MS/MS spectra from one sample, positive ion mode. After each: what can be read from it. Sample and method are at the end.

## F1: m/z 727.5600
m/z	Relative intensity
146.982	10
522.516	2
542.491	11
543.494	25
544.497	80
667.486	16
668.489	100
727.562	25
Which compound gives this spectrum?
Unknown. tR 49.6 min.

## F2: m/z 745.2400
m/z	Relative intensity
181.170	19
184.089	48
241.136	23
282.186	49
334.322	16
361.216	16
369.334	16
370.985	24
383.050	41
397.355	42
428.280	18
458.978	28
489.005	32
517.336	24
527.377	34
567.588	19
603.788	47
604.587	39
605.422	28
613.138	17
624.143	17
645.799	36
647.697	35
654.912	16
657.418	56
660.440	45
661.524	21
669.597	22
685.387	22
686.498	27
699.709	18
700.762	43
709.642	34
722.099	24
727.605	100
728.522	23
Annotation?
No confident match or formula. tR 34.7 min.

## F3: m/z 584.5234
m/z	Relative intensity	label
207.093	1
269.118	1
285.271	14
311.244	49
313.274	75	C19H37O3+
314.189	2
339.288	13	C21H39O3+
343.133	1
357.176	1
521.559	2
539.460	2
549.511	78
550.415	2
565.361	1
566.608	19
567.524	100
568.367	2
Which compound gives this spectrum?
The ion is C35H70NO5+. tR 57.3 min.

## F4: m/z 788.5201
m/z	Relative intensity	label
91.054	8	C7H7+
93.070	7	C7H9+
95.086	9	C7H11+
105.070	8	C8H9+
107.086	5	C8H11+
109.101	5	C8H13+
117.070	4
119.086	12	C9H11+
121.101	6	C9H13+
123.080	2
123.117	3
125.000	2
129.055	2
129.070	2
131.086	7	C10H11+
133.101	8	C10H13+
135.117	4	C10H15+
143.086	2
145.101	3
147.117	4	C11H15+
157.101	3
159.117	3
161.132	3
171.117	3
175.148	3
184.073	100	C5H15NO4P+
185.077	3
201.163	2
203.179	9	C15H23+
263.236	3
269.226	3
330.279	4
337.274	3
361.274	16	C23H37O3+
603.534	12	C39H71O4+
647.502	39	C43H67O4+
Annotation?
The ion is C45H75NO8P+. Class: Glycerophospholipids. tR 48.7 min.

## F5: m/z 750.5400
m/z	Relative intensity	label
93.070	2
95.086	3
105.070	2
107.086	2
109.101	1
117.070	1
119.086	3
121.101	2
125.000	1
129.054	2
131.085	2
133.101	2
145.101	2
146.982	2
147.117	1
184.073	100	C5H15NO4P+
184.107	1
185.077	21
186.077	8
203.179	3
266.284	5	C18H36N+
292.298	2
361.273	19	C23H37O3+
364.261	13	C18H39NO4P+
387.289	57	C25H39O3+
390.276	9	C20H41NO4P+
626.516	1
707.490	1
Annotation?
The ion is C43H77NO7P+. Class: Glycerophospholipids. tR 56.4 min.

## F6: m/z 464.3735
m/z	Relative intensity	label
100.112	82	C6H14N+
108.995	20
125.055	30
141.055	23	C7H9O3+
149.023	100	C8H5O3+
162.038	20
171.138	47	C10H19O2+
181.945	19
195.860	22
203.860	22
208.230	27
319.353	22
330.949	27
367.390	23
464.376	70	precursor
What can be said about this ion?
The ion is C28H50NO4+. Class: Benzene and substituted derivatives. tR 37.3 min.

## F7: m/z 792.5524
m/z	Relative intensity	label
91.054	7	C7H7+
93.070	6	C7H9+
95.086	11	C7H11+
97.101	4	C7H13+
105.070	6	C8H9+
107.086	4
109.101	7	C8H13+
111.117	3
117.070	5	C9H9+
119.086	6	C9H11+
121.101	3
123.117	4	C9H15+
129.070	3
131.086	8	C10H11+
133.101	5	C10H13+
135.117	1
137.133	2
141.070	1
143.086	3
145.101	5	C11H13+
147.117	3
157.101	2
159.117	4
161.133	3
169.101	1
171.117	3
173.132	2
184.073	39	C5H15NO4P+
201.163	3
249.258	1
267.268	5	C18H35O+
310.310	3
341.305	9	C21H41O3+
354.279	5	C24H36NO+
385.274	4
651.535	100	C43H71O4+
Identity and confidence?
The ion is C45H79NO8P+. Class: Glycerophospholipids. tR 55.4 min.

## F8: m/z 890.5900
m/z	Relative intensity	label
519.106	8
522.614	8
550.635	7
562.382	8
585.793	7
591.672	14
593.748	8
602.722	9
606.262	41	C31H43O10P+•
608.189	16
617.532	12	C43H69O2+
647.481	8	C39H68O5P+
651.652	30
683.985	9
705.579	100
746.826	7
754.547	15
785.571	7	C44H82O9P+
788.629	7
801.872	16
802.649	38
803.581	52
805.573	7	C47H82O8P+ (C3H3NO2 lost)
830.836	10
831.619	15
832.704	24
844.689	8
846.695	7
854.443	20
855.880	8
858.526	12
859.555	26
864.352	9
868.332	8
872.868	46
873.720	17
Annotation?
Lipid: PS 44:7 (C50H84NO10P, [M+H]+). Sum composition; the individual chains are not resolved. tR 38.3 min.

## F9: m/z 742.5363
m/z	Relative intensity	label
91.054	9	C7H7+
93.070	23	C7H9+
95.086	49	C7H11+
97.101	12	C7H13+
105.070	7	C8H9+
107.086	17	C8H11+
109.101	33	C8H13+
111.117	4	C8H15+
119.085	8	C9H11+
121.101	26	C9H13+
123.117	16	C9H15+
125.000	5	C2H6O4P+
133.101	8	C10H13+
135.117	15	C10H15+
137.132	6	C10H17+
145.101	4
146.982	30
147.116	6	C11H15+
149.132	7	C11H17+
151.148	4
163.148	9	C12H19+
175.148	4
184.073	100	C5H15NO4P+
219.173	4	C15H23O+
239.236	4
263.237	3
265.252	6	C18H33O+
306.280	6	C20H36NO+
313.273	16	C19H37O3+
332.295	8	C22H38NO+
337.274	4	C21H37O3+
339.289	4
363.290	5	C23H39O3+
537.486	8	C34H65O4+
559.468	4
601.518	48	C39H69O4+
Identity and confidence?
The ion is C41H77NO8P+. Class: Glycerophospholipids. tR 54.1 min.

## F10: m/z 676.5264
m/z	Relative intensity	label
95.086	5	C7H11+
97.101	2
109.101	4
123.117	2
137.133	1
184.073	3
239.237	3
257.247	6	C16H33O2+
266.284	13	C18H36N+
284.295	1
313.274	100	C19H37O3+
364.261	15	C18H39NO4P+
Which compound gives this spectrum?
Likely formula C37H74NO7P ([M+H]+, ion C37H75NO7P+). Class: Glycerophospholipids. tR 56.6 min.

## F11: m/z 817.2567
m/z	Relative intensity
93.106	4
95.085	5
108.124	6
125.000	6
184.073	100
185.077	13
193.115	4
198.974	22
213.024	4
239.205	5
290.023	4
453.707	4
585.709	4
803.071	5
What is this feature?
No annotation. tR 42.5 min.

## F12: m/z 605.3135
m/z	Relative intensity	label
95.086	2
109.101	1
121.101	4
147.117	3
159.021	2
159.080	11	C11H11O+
187.112	1
193.041	8
197.132	3
205.041	3
213.164	13	C16H21+
215.084	3
215.143	28	C15H19O+
223.052	27	C11H12O3P+
225.068	4
231.174	2
241.062	9
241.195	2
243.174	11	C17H23O+
267.115	1
271.206	61	C19H27O+
279.114	100	C15H20O3P+
281.130	4
295.146	2
297.125	15
305.034	2
335.177	45	C19H28O3P+
343.086	8
353.188	3
361.097	6
399.148	4
417.159	4
437.129	3
493.190	7
549.253	4
605.316	49	precursor
Which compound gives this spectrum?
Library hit: Bis (2,4-di-tert-butylphenyl) pentaerythritol diphosphite; C33H50O6P2; [M+H]+; C1OP(Oc2ccc(C(C)(C)C)cc2C(C)(C)C)OCC12COP(Oc1ccc(C(C)(C)C)cc1C(C)(C)C)OC2. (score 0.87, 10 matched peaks). tR 55.9 min.

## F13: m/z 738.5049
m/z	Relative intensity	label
91.054	34	C7H7+
93.070	30	C7H9+
95.086	48	C7H11+
97.065	7	C6H9O+
97.101	17	C7H13+
105.070	28	C8H9+
107.086	22	C8H11+
109.101	23	C8H13+
111.117	9	C8H15+
117.070	12	C9H9+
119.086	37	C9H11+
121.101	43	C9H13+
123.080	5	C8H11O+
123.117	16	C9H15+
129.069	5	C10H9+
131.085	11	C10H11+
133.101	26	C10H13+
135.117	32	C10H15+
137.133	9	C10H17+
145.101	6	C11H13+
147.117	12	C11H15+
149.133	14	C11H17+
157.101	5	C12H13+
161.132	5	C12H17+
163.148	5	C12H19+
175.149	5	C13H19+
184.073	25	C5H15NO4P+
203.179	21	C15H23+
219.211	8	C16H27+
237.221	17	C16H29O+
280.263	9	C18H34NO+
311.258	100	C19H35O3+
330.279	18	C22H36NO+
365.270	9	C22H37O4+
597.488	21	C39H65O4+
647.423	7
Best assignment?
The ion is C41H73NO8P+. Class: Glycerophospholipids. tR 48.1 min.

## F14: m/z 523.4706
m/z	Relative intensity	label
93.070	1
95.086	71	C7H11+
97.101	20	C7H13+
99.081	1
99.117	1
109.101	51	C8H13+
111.117	14	C8H15+
123.117	30	C9H15+
125.133	3
137.133	14	C10H17+
151.148	4	C11H19+
165.164	2
184.073	3
193.195	3	C14H25+
211.206	22	C14H27O+
221.226	3	C16H29+
239.237	14	C16H31O+
267.211	3	C20H27+
523.472	100	precursor
Annotation?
The ion is C33H63O4+. Class: Glycerolipids. tR 57.0 min.

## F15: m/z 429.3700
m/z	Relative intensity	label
95.086	3
98.984	4
109.101	2
149.045	6
149.096	5	C10H13O+
163.112	21	C11H15O+
165.091	100	C10H13O2+
167.055	1
175.112	5	C12H15O+
177.091	7	C11H13O2+
179.107	1
187.112	1
189.128	2
191.107	9	C12H15O2+
201.127	3
203.143	2
205.122	12	C13H17O2+
208.953	2
215.143	2
219.138	10	C14H19O2+
233.154	6	C15H21O2+
247.169	3
261.185	3
275.201	4	C18H27O2+
289.216	5	C19H29O2+
303.232	5	C20H31O2+
317.248	4
331.263	3
341.018	13
345.279	2
359.029	19
359.293	3
373.311	3
401.342	7	C27H45O2+ (C2H4 lost)
411.362	5	C29H47O+ (H2O lost)
429.373	95	precursor
What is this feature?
The ion is C29H49O2+. Class: Prenol lipids. tR 43.0 min.
Possible structures for C29H48O2 [M+H]+ (probability): Cc1c(C)c2c(c(C)c1O)CCC(C)(C=CCC(C)CCCC(C)CCCC(C)C)O2 26% | something else 74%

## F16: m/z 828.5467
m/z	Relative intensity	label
91.054	5	C7H7+
93.070	3
95.086	6	C7H11+
104.107	3
105.070	4
107.086	2
109.101	4
117.070	3
119.086	3
121.101	1
123.117	2
124.999	1
129.070	1
131.086	4
133.101	2
143.085	1
145.101	3
146.982	100	C2H5NaO4P+
147.116	1
157.101	1
159.117	1
163.015	1
184.073	14
185.077	1
239.236	2
305.980	12
313.274	2
441.237	4	C21H39NaO6P+
478.332	2
513.236	8	C27H39NaO6P+
550.324	1
623.503	14
645.484	63
Annotation?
[M+Na]+ of PC 38:6, C46H80NO8P. tR 51.0 min.

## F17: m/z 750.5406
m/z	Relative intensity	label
91.054	16	C7H7+
93.070	15	C7H9+
95.086	17	C7H11+
97.065	4
105.070	14	C8H9+
107.086	13	C8H11+
109.101	10	C8H13+
117.070	7	C9H9+
119.086	22	C9H11+
121.101	14	C9H13+
129.055	13	C6H9O3+
129.070	4
131.086	11	C10H11+
133.101	13	C10H13+
135.117	7	C10H15+
143.086	3
145.101	8	C11H13+
147.117	9	C11H15+
157.101	6	C12H13+
159.117	6	C12H15+
161.133	7	C12H17+
171.117	5	C13H15+
173.132	3
175.148	4
184.073	98	C5H15NO4P+
185.077	6
185.132	5	C14H17+
203.179	18	C15H23+
266.284	16	C18H36N+
269.226	8	C20H29+
292.300	23	C20H38N+
361.274	79	C23H37O3+
364.261	21	C18H39NO4P+
387.289	100	C25H39O3+
390.277	35	C20H41NO4P+
567.518	4
What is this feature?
The ion is C43H77NO7P+. Class: Glycerophospholipids. tR 55.4 min.

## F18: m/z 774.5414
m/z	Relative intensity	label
91.054	11	C7H7+
93.070	12	C7H9+
95.086	8	C7H11+
105.070	8	C8H9+
107.086	8	C8H11+
109.101	4
117.070	6	C9H9+
119.086	11	C9H11+
121.101	7	C9H13+
123.117	1
129.070	3
131.086	9	C10H11+
133.101	8	C10H13+
135.080	2
135.117	3
141.070	1
143.086	3
145.101	6	C11H13+
147.080	1
147.117	4	C11H15+
155.085	1
157.101	3
159.117	5	C12H15+
161.096	1
161.132	3
169.101	2
171.117	2
173.132	3
183.117	1
184.073	31	C5H15NO4P+
185.132	2
292.300	21	C20H38N+
310.311	2
385.274	100	C25H37O3+
387.289	3
390.277	28	C20H41NO4P+
What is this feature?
The ion is C45H77NO7P+. Class: Glycerophospholipids. tR 53.6 min.

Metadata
Source: Mus musculus
Acquired on: LTQ Orbitrap Velos
Study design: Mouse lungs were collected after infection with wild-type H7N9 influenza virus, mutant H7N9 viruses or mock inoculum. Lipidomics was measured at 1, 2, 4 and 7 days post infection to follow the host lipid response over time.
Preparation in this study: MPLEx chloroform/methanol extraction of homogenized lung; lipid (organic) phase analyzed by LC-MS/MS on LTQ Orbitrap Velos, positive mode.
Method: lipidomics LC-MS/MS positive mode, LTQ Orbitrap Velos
Time: 1 days
Material: lung
Title: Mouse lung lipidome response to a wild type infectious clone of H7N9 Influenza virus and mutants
